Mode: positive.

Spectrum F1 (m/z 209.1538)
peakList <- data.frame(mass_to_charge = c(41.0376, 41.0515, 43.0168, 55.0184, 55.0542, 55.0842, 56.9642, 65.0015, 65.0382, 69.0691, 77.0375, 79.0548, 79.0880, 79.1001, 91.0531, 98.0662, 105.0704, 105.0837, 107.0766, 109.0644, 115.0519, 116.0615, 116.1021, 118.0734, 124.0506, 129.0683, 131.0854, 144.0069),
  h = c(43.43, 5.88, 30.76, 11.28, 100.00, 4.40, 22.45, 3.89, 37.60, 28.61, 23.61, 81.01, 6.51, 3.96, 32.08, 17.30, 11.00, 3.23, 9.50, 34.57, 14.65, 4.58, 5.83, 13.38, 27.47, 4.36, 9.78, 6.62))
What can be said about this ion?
Ion C13H21O2+, likely [M+H]+ of C13H20O2; structure open. Eluted at 1.3 min.
Peaks:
- 41.0376 C3H5+
- 43.0168 C2H3O+
- 55.0184 C3H3O+
- 55.0542 C4H7+
- 65.0382 C5H5+
- 69.0691 C5H9+
- 77.0375 C6H5+
- 79.0548 C6H7+
- 91.0531 C7H7+
- 105.0704 C8H9+
- 109.0644 C7H9O+
- 124.0506 C7H8O2+•
- 129.0683 C10H9+ (C3H12O2 lost)
- 131.0854 C10H11+ (C3H10O2 lost)

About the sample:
Organism or sample type: Thapsia garganica
Preparation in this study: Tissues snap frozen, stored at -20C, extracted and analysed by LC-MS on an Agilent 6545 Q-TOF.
Project: Thapsia Chemical Defense
